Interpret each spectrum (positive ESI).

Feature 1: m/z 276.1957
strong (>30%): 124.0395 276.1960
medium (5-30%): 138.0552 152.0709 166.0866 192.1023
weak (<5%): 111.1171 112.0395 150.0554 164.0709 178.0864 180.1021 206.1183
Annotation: Composition C17H26NO2+; not identified further. Confidence 1.00. Retention 13.2 min.
Peak assignments: 124.0395: C6H6NO2+ | 138.0552: C7H8NO2+ | 152.0709: C8H10NO2+ | 164.0709: C9H10NO2+ | 166.0866: C9H12NO2+ | 192.1023: C11H14NO2+ | 276.1960: C17H26NO2+ precursor

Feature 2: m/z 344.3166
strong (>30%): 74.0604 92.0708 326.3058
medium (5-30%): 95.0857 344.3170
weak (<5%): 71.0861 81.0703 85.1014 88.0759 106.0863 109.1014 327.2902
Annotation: Level 3: related to the [M+H]+ ion of Thr-C17:0, CCCCCCCCCCCCCCCCC(=O)NC(C(=O)O)C(C)O, with -CO (-27.9949 Da). That gives C20H41NO3 ([M+H]+). The formula is firmer than the structure. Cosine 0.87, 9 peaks. Retention 13.6 min.
Peak assignments: 74.0604: C3H8NO+ | 81.0703: C6H9+ | 85.1014: C6H13+ | 92.0708: C3H10NO2+ | 95.0857: C7H11+ | 109.1014: C8H13+ | 326.3058: C20H40NO2+ | 344.3170: C20H42NO3+ precursor

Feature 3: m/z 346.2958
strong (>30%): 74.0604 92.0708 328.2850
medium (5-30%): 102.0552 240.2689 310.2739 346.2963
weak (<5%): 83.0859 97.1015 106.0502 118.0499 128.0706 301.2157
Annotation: C19H40NO4+; most likely C19H39NO4 as [M+H]+. No structure assigned. Confidence 0.96. Retention 12.7 min.
Peak assignments: 74.0604: C3H8NO+ | 83.0859: C6H11+ | 92.0708: C3H10NO2+ | 102.0552: C4H8NO2+ | 240.2689: C16H34N+ | 310.2739: C19H36NO2+ | 328.2850: C19H38NO3+ | 346.2963: C19H40NO4+ precursor
Possible structures for C19H39NO4 [M+H]+ (probability): CCCCCCCCCCCCCCC(O)C(=O)NC(CO)CO (in silico) (14%) | none of these (86%)

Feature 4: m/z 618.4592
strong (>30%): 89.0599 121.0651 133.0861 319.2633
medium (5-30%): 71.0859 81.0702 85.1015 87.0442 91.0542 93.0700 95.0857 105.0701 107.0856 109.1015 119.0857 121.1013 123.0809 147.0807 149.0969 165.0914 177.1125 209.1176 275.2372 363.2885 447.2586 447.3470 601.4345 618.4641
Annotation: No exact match. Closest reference: Nonoxynol-9, CCCCCCCCCc1ccc(OCCOCCOCCOCCOCCOCCOCCOCCOCCO)cc1 ([M+NH4]+ 634.4525), shifted by -15.9949 (-O). That gives C33H60O9 ([M+NH4]+). Reads as one oxygen fewer (a deoxy form). The scaffold is a hypothesis. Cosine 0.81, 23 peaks. Retention 13.5 min.
Peak assignments: 71.0859: C5H11+ | 85.1015: C6H13+ | 87.0442: C4H7O2+ | 91.0542: C7H7+ | 93.0700: C7H9+ | 105.0701: C8H9+ | 119.0857: C9H11+ | 121.0651: C8H9O+ | 147.0807: C10H11O+ | 149.0969: C10H13O+ | 165.0914: C10H13O2+ | 209.1176: C12H17O3+ | 275.2372: C19H31O+ | 319.2633: C21H35O2+ | 601.4345: C33H61O9+ | 618.4641: C33H64NO9+ precursor

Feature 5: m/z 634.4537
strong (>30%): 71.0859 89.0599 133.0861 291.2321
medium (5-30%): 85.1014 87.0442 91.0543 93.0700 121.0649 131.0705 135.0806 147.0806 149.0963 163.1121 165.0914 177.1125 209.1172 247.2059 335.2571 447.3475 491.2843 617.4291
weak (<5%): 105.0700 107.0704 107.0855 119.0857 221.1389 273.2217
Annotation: Neutral formula C33H60O10 ([M+NH4]+); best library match Nonoxynol-9, SMILES CCCCCCCCCc1ccc(OCCOCCOCCOCCOCCOCCOCCOCCOCCO)cc1. Compound class: Benzenoids > Phenol ethers. Retention 12.9 min.
Peak assignments: 71.0859: C5H11+ (*CCCCC) | 85.1014: C6H13+ (*CCCCCC) | 87.0442: C4H7O2+ | 89.0599: C4H9O2+ (*CCOCCO) | 91.0543: C7H7+ benzyl/tropylium | 93.0700: C7H9+ | 107.0704: C4H11O3+ (*OCCOCCO) | 119.0857: C9H11+ | 121.0649: C8H9O+ | 131.0705: C6H11O3+ | 133.0861: C6H13O3+ (*CCOCCOCCO) | 135.0806: C9H11O+ | 147.0806: C10H11O+ | 149.0963: C10H13O+ | 163.1121: C11H15O+ | 165.0914: C10H13O2+ | 177.1125: C8H17O4+ (*CCOCCOCCOCCO) | 209.1172: C12H17O3+ | 221.1389: C10H21O5+ (*CCOCCOCCOCCOCCO) | 247.2059: C17H27O+ (*CCOc1ccc(CCCCCCCCC)cc1) | 273.2217: C19H29O+ | 291.2321: C19H31O2+ (*CCOCCOc1ccc(CCCCCCCCC)cc1) | 491.2843: C24H43O10+ (*c1ccc(OCCOCCOCCOCCOCCOCCOCCOCCOCCO)cc1) | 617.4291: C33H61O10+

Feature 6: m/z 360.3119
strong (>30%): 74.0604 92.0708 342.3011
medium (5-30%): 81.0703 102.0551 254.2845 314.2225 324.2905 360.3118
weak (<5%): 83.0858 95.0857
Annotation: C20H42NO4+; most likely C20H41NO4 as [M+H]+. No structure assigned. Confidence 0.99. Retention 13.1 min.
Peak assignments: 74.0604: C3H8NO+ | 81.0703: C6H9+ | 92.0708: C3H10NO2+ | 95.0857: C7H11+ | 102.0551: C4H8NO2+ | 254.2845: C17H36N+ | 324.2905: C20H38NO2+ | 342.3011: C20H40NO3+ | 360.3118: C20H42NO4+ precursor

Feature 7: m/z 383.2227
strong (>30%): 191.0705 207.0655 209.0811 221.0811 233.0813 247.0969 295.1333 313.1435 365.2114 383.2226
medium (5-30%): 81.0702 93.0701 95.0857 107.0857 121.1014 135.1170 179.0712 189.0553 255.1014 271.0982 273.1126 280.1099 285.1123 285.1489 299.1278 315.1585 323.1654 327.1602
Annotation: Precursor ion composition C24H31O4+; no structure assigned. Retention 13.3 min.
Peak assignments: 81.0702: C6H9+ | 93.0701: C7H9+ | 95.0857: C7H11+ | 107.0857: C8H11+ | 121.1014: C9H13+ | 135.1170: C10H15+ | 179.0712: C10H11O3+ | 189.0553: C11H9O3+ | 191.0705: C11H11O3+ | 207.0655: C11H11O4+ | 209.0811: C11H13O4+ | 221.0811: C12H13O4+ | 233.0813: C13H13O4+ | 247.0969: C14H15O4+ | 255.1014: C16H15O3+ | 271.0982: C16H15O4+ | 273.1126: C16H17O4+ | 280.1099: C18H16O3+• | 285.1123: C17H17O4+ | 285.1489: C18H21O3+ | 295.1333: C19H19O3+ | 299.1278: C18H19O4+ | 313.1435: C19H21O4+ | 315.1585: C19H23O4+ | 323.1654: C21H23O3+ | 327.1602: C20H23O4+ | 365.2114: C24H29O3+ | 383.2226: C24H31O4+ precursor

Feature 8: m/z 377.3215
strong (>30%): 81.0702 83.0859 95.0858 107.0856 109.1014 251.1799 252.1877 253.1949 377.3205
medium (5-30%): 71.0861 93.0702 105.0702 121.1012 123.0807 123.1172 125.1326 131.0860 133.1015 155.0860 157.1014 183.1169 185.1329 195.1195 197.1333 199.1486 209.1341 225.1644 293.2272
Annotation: Composition C28H41+; not identified further. Likely class: Steroids and steroid derivatives. Confidence 0.94. Retention 13.2 min.
Peak assignments: 71.0861: C5H11+ | 81.0702: C6H9+ | 83.0859: C6H11+ | 93.0702: C7H9+ | 95.0858: C7H11+ | 105.0702: C8H9+ | 107.0856: C8H11+ | 109.1014: C8H13+ | 121.1012: C9H13+ | 123.1172: C9H15+ | 125.1326: C9H17+ | 131.0860: C10H11+ | 133.1015: C10H13+ | 155.0860: C12H11+ | 157.1014: C12H13+ | 183.1169: C14H15+ | 185.1329: C14H17+ | 197.1333: C15H17+ | 199.1486: C15H19+ | 225.1644: C17H21+ | 251.1799: C19H23+ | 252.1877: C19H24+• | 253.1949: C19H25+ | 293.2272: C22H29+ | 377.3205: C28H41+ precursor
Possible structures (probability): CC(C)C(C)C=CC(C)C1CCC2C3=CC=C4C=CCCC4(C)C3=CCC21C as [M+H]+ (10%) | 1alpha-hydroxyvitamin D2, C=C1C(=CC=C2CCCC3(C)C2CCC3C(C)C=CC(C)C(C)C)CC(O)CC1O as [M+H-2H2O]+ (3%) | none of these (87%)

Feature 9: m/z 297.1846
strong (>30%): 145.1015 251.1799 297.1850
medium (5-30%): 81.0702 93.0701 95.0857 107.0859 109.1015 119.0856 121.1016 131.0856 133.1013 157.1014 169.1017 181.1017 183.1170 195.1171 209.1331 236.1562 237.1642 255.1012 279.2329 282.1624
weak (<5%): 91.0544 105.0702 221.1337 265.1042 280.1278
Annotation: Composition C20H25O2+; not identified further. Likely class: Prenol lipids. Confidence 1.00. Retention 12.8 min.
Peak assignments: 81.0702: C6H9+ | 91.0544: C7H7+ | 93.0701: C7H9+ | 95.0857: C7H11+ | 105.0702: C8H9+ | 107.0859: C8H11+ | 109.1015: C8H13+ | 119.0856: C9H11+ | 121.1016: C9H13+ | 131.0856: C10H11+ | 133.1013: C10H13+ | 145.1015: C11H13+ | 157.1014: C12H13+ | 169.1017: C13H13+ | 181.1017: C14H13+ | 183.1170: C14H15+ | 195.1171: C15H15+ | 209.1331: C16H17+ | 221.1337: C17H17+ | 236.1562: C18H20+• | 237.1642: C18H21+ | 251.1799: C19H23+ | 282.1624: C19H22O2+• | 297.1850: C20H25O2+ precursor

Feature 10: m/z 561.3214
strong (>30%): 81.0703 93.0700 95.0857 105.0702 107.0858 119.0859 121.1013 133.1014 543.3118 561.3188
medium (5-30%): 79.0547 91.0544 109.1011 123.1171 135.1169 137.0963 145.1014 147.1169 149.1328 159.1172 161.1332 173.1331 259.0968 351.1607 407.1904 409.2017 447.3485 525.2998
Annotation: Best ion formula, uncertain: C35H45O6+. Confidence 0.50. Retention 13.4 min.
Peak assignments: 79.0547: C6H7+ | 81.0703: C6H9+ | 91.0544: C7H7+ | 93.0700: C7H9+ | 95.0857: C7H11+ | 105.0702: C8H9+ | 107.0858: C8H11+ | 109.1011: C8H13+ | 119.0859: C9H11+ | 121.1013: C9H13+ | 123.1171: C9H15+ | 133.1014: C10H13+ | 135.1169: C10H15+ | 137.0963: C9H13O+ | 145.1014: C11H13+ | 147.1169: C11H15+ | 149.1328: C11H17+ | 159.1172: C12H15+ | 161.1332: C12H17+ | 173.1331: C13H17+ | 259.0968: C15H15O4+ | 351.1607: C22H23O4+ | 409.2017: C25H29O5+ | 525.2998: C35H41O4+ | 543.3118: C35H43O5+ | 561.3188: C35H45O6+ precursor

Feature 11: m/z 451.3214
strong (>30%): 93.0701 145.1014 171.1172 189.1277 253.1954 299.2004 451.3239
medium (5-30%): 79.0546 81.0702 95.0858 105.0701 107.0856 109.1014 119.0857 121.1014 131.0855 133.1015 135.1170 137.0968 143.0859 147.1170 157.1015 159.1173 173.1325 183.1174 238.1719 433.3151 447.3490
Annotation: Composition C30H43O3+; not identified further. Likely class: Prenol lipids. Confidence 1.00. Retention 13.3 min.
Peak assignments: 79.0546: C6H7+ | 81.0702: C6H9+ | 93.0701: C7H9+ | 95.0858: C7H11+ | 105.0701: C8H9+ | 107.0856: C8H11+ | 109.1014: C8H13+ | 119.0857: C9H11+ | 121.1014: C9H13+ | 131.0855: C10H11+ | 133.1015: C10H13+ | 135.1170: C10H15+ | 137.0968: C9H13O+ | 143.0859: C11H11+ | 145.1014: C11H13+ | 147.1170: C11H15+ | 157.1015: C12H13+ | 159.1173: C12H15+ | 171.1172: C13H15+ | 173.1325: C13H17+ | 183.1174: C14H15+ | 189.1277: C13H17O+ | 253.1954: C19H25+ | 299.2004: C20H27O2+ | 451.3239: C30H43O3+ precursor

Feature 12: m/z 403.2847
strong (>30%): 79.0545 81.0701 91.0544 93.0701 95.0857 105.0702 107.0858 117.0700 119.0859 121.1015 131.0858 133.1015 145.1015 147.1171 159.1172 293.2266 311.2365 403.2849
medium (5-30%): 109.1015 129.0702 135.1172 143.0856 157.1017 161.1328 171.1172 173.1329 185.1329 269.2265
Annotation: Composition C25H39O4+; not identified further. Confidence 1.00. Retention 13.2 min.
Peak assignments: 79.0545: C6H7+ | 81.0701: C6H9+ | 91.0544: C7H7+ | 93.0701: C7H9+ | 95.0857: C7H11+ | 105.0702: C8H9+ | 107.0858: C8H11+ | 109.1015: C8H13+ | 117.0700: C9H9+ | 119.0859: C9H11+ | 121.1015: C9H13+ | 129.0702: C10H9+ | 131.0858: C10H11+ | 133.1015: C10H13+ | 135.1172: C10H15+ | 143.0856: C11H11+ | 145.1015: C11H13+ | 147.1171: C11H15+ | 157.1017: C12H13+ | 159.1172: C12H15+ | 161.1328: C12H17+ | 171.1172: C13H15+ | 173.1329: C13H17+ | 185.1329: C14H17+ | 269.2265: C20H29+ | 293.2266: C22H29+ | 311.2365: C22H31O+ | 403.2849: C25H39O4+ precursor

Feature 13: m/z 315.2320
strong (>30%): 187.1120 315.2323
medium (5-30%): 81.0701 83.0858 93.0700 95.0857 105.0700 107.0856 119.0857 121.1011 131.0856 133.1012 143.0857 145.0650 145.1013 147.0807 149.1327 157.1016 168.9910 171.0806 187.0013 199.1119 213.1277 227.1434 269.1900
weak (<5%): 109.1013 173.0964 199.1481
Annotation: Composition C21H31O2+; not identified further. Likely class: Prenol lipids. Confidence 0.99. Retention 13.8 min.
Peak assignments: 81.0701: C6H9+ | 83.0858: C6H11+ | 93.0700: C7H9+ | 95.0857: C7H11+ | 105.0700: C8H9+ | 107.0856: C8H11+ | 109.1013: C8H13+ | 119.0857: C9H11+ | 121.1011: C9H13+ | 131.0856: C10H11+ | 133.1012: C10H13+ | 143.0857: C11H11+ | 145.0650: C10H9O+ | 145.1013: C11H13+ | 147.0807: C10H11O+ | 149.1327: C11H17+ | 157.1016: C12H13+ | 171.0806: C12H11O+ | 173.0964: C12H13O+ | 187.1120: C13H15O+ | 199.1119: C14H15O+ | 199.1481: C15H19+ | 213.1277: C15H17O+ | 227.1434: C16H19O+ | 269.1900: C19H25O+ | 315.2323: C21H31O2+ precursor
Possible structures for C21H30O2 [M+H]+ (probability): Methyl dehydroabietate, COC(=O)C1(C)CCCC2(C)c3ccc(C(C)C)cc3CCC12 (35%) | none of these (65%)

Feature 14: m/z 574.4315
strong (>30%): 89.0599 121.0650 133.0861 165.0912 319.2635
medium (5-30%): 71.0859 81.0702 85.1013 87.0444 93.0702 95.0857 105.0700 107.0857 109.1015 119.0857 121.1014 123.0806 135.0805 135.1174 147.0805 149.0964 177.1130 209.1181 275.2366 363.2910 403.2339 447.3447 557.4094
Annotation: C31H60NO8+; most likely C31H56O8 as [M+NH4]+. No structure assigned. Confidence 0.95. Retention 13.6 min.
Peak assignments: 71.0859: C5H11+ | 81.0702: C6H9+ | 85.1013: C6H13+ | 87.0444: C4H7O2+ | 93.0702: C7H9+ | 95.0857: C7H11+ | 105.0700: C8H9+ | 107.0857: C8H11+ | 109.1015: C8H13+ | 119.0857: C9H11+ | 121.0650: C8H9O+ | 121.1014: C9H13+ | 123.0806: C8H11O+ | 135.0805: C9H11O+ | 135.1174: C10H15+ | 147.0805: C10H11O+ | 149.0964: C10H13O+ | 165.0912: C10H13O2+ | 209.1181: C12H17O3+ | 275.2366: C19H31O+ | 403.2339: C20H35O8+
Possible structures for C31H56O8 [M+NH4]+ (probability): CCCCCCCCCCCc1ccc(OCCOCCOCCOCCOCCOCCOCCO)cc1 (in silico) (15%) | none of these (85%)

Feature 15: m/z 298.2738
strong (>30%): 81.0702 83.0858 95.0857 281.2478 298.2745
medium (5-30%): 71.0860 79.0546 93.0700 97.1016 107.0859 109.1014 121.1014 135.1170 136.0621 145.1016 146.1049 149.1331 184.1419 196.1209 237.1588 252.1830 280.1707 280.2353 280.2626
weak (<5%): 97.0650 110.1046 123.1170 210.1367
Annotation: Composition C18H36NO2+; not identified further. Likely class: Organonitrogen compounds. Confidence 1.00. Retention 13.0 min.
Peak assignments: 71.0860: C5H11+ | 79.0546: C6H7+ | 81.0702: C6H9+ | 83.0858: C6H11+ | 93.0700: C7H9+ | 95.0857: C7H11+ | 97.0650: C6H9O+ | 97.1016: C7H13+ | 107.0859: C8H11+ | 109.1014: C8H13+ | 121.1014: C9H13+ | 123.1170: C9H15+ | 135.1170: C10H15+ | 145.1016: C11H13+ | 149.1331: C11H17+ | 281.2478: C18H33O2+ | 298.2745: C18H36NO2+ precursor

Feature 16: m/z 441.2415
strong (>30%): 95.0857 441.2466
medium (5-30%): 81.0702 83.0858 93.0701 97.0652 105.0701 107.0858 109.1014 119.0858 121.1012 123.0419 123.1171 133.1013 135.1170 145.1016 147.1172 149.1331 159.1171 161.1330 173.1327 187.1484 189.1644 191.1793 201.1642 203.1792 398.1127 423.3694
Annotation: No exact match. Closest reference: 3Beta-Hydroxy-23,24-Bisnorchol-5-Enic Acid, CC(C(=O)O)C1CCC2C3CC=C4CC(O)CCC4(C)C3CCC12C ([M+K]+ 385.2140), shifted by +56.0262 (+C3H4O). That gives C25H38O4 ([M+K]+). The scaffold is a hypothesis. Retention 13.4 min.
Peak assignments: 81.0702: C6H9+ | 83.0858: C6H11+ | 93.0701: C7H9+ | 95.0857: C7H11+ | 105.0701: C8H9+ | 107.0858: C8H11+ | 109.1014: C8H13+ | 119.0858: C9H11+ | 121.1012: C9H13+ | 123.1171: C9H15+ | 133.1013: C10H13+ | 135.1170: C10H15+ | 145.1016: C11H13+ | 147.1172: C11H15+ | 149.1331: C11H17+ | 159.1171: C12H15+ | 161.1330: C12H17+ | 173.1327: C13H17+ | 187.1484: C14H19+ | 201.1642: C15H21+

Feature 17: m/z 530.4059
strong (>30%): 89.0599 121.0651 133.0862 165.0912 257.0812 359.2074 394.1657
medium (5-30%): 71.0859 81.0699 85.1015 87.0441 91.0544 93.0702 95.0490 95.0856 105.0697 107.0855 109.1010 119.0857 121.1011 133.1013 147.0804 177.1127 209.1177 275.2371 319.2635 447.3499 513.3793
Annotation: C29H56NO7+; most likely C29H52O7 as [M+NH4]+. No structure assigned. Confidence 0.97. Retention 13.6 min.
Peak assignments: 71.0859: C5H11+ | 81.0699: C6H9+ | 85.1015: C6H13+ | 87.0441: C4H7O2+ | 91.0544: C7H7+ | 93.0702: C7H9+ | 95.0490: C6H7O+ | 95.0856: C7H11+ | 105.0697: C8H9+ | 107.0855: C8H11+ | 109.1010: C8H13+ | 119.0857: C9H11+ | 121.0651: C8H9O+ | 121.1011: C9H13+ | 133.1013: C10H13+ | 147.0804: C10H11O+ | 165.0912: C10H13O2+ | 209.1177: C12H17O3+ | 275.2371: C19H31O+ | 359.2074: C18H31O7+ | 513.3793: C29H53O7+

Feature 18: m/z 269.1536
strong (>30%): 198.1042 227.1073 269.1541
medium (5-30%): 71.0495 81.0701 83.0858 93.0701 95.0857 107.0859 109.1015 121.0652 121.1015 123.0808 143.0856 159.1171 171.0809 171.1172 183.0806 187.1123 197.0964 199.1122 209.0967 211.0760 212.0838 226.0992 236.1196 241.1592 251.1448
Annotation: Composition C18H21O2+; not identified further. May be an in-source fragment. Confidence 0.99. Retention 13.0 min.
Peak assignments: 71.0495: C4H7O+ | 81.0701: C6H9+ | 83.0858: C6H11+ | 93.0701: C7H9+ | 95.0857: C7H11+ | 107.0859: C8H11+ | 109.1015: C8H13+ | 121.0652: C8H9O+ | 121.1015: C9H13+ | 123.0808: C8H11O+ | 143.0856: C11H11+ | 159.1171: C12H15+ | 171.0809: C12H11O+ | 171.1172: C13H15+ | 183.0806: C13H11O+ | 187.1123: C13H15O+ | 197.0964: C14H13O+ | 198.1042: C14H14O+• | 199.1122: C14H15O+ | 209.0967: C15H13O+ | 211.0760: C14H11O2+ | 212.0838: C14H12O2+• | 226.0992: C15H14O2+• | 227.1073: C15H15O2+ | 236.1196: C17H16O+• | 241.1592: C17H21O+ | 269.1541: C18H21O2+ precursor

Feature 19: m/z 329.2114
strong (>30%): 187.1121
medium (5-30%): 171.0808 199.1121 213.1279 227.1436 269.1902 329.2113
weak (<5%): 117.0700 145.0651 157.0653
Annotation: Composition C21H29O3+; not identified further. Likely class: Prenol lipids. Confidence 1.00. Retention 13.1 min.
Peak assignments: 171.0808: C12H11O+ | 187.1121: C13H15O+ | 199.1121: C14H15O+ | 213.1279: C15H17O+ | 227.1436: C16H19O+ | 269.1902: C19H25O+ | 329.2113: C21H29O3+ precursor

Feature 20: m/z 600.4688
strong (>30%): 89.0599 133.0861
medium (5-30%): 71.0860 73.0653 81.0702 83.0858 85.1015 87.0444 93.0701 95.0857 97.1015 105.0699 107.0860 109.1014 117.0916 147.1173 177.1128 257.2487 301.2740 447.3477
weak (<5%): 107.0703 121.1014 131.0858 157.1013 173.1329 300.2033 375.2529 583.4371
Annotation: [M+NH4]+ of C30H62O10. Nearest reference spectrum Polidocanol, CCCCCCCCCCCCOCCOCCOCCOCCOCCOCCOCCOCCOCCO; the fit is partial, so an isomer is as likely. The spectrum does not place double bonds or branches. Compound class: Organooxygen compounds. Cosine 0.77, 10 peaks. Retention 13.3 min.
Peak assignments: 71.0860: C5H11+ | 73.0653: C4H9O+ | 85.1015: C6H13+ | 89.0599: C4H9O2+ | 117.0916: C6H13O2+ | 133.0861: C6H13O3+ | 177.1128: C8H17O4+ | 257.2487: C16H33O2+ | 301.2740: C18H37O3+

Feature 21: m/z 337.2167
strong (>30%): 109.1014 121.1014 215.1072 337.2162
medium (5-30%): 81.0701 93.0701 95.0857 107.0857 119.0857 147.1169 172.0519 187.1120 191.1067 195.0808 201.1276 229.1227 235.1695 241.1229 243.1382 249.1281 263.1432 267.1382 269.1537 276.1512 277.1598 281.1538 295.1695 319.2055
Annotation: Composition C23H29O2+; not identified further. Confidence 0.98. Retention 13.1 min.
Peak assignments: 81.0701: C6H9+ | 93.0701: C7H9+ | 95.0857: C7H11+ | 107.0857: C8H11+ | 109.1014: C8H13+ | 119.0857: C9H11+ | 121.1014: C9H13+ | 147.1169: C11H15+ | 172.0519: C11H8O2+• | 187.1120: C13H15O+ | 191.1067: C12H15O2+ | 195.0808: C14H11O+ | 201.1276: C14H17O+ | 215.1072: C14H15O2+ | 229.1227: C15H17O2+ | 235.1695: C15H23O2+ | 241.1229: C16H17O2+ | 243.1382: C16H19O2+ | 249.1281: C18H17O+ | 263.1432: C19H19O+ | 267.1382: C18H19O2+ | 269.1537: C18H21O2+ | 277.1598: C20H21O+ | 281.1538: C19H21O2+ | 295.1695: C20H23O2+ | 319.2055: C23H27O+ | 337.2162: C23H29O2+ precursor

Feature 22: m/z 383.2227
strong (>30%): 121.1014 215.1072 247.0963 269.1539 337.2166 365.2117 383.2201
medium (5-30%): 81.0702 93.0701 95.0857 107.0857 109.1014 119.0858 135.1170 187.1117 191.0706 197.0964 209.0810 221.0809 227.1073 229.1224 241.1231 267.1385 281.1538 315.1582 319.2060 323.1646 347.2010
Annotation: Formula only (level 4): ion C24H31O4+; adduct uncertain. Retention 12.9 min.
Peak assignments: 81.0702: C6H9+ | 93.0701: C7H9+ | 95.0857: C7H11+ | 107.0857: C8H11+ | 109.1014: C8H13+ | 119.0858: C9H11+ | 121.1014: C9H13+ | 135.1170: C10H15+ | 187.1117: C13H15O+ | 191.0706: C11H11O3+ | 197.0964: C14H13O+ | 209.0810: C11H13O4+ | 215.1072: C14H15O2+ | 221.0809: C12H13O4+ | 227.1073: C15H15O2+ | 229.1224: C15H17O2+ | 241.1231: C16H17O2+ | 247.0963: C14H15O4+ | 267.1385: C18H19O2+ | 269.1539: C18H21O2+ | 281.1538: C19H21O2+ | 315.1582: C19H23O4+ | 319.2060: C23H27O+ | 323.1646: C21H23O3+ | 337.2166: C23H29O2+ | 347.2010: C24H27O2+ | 365.2117: C24H29O3+ | 383.2201: C24H31O4+ precursor

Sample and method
Organism: Solanum lycopersicum
Acquired on: Q Exactive
Extract: moist swab (50% ethanol)
Material: Surface
Method: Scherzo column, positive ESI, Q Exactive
Data set: Tomato Endophyte Positive Mode
Repository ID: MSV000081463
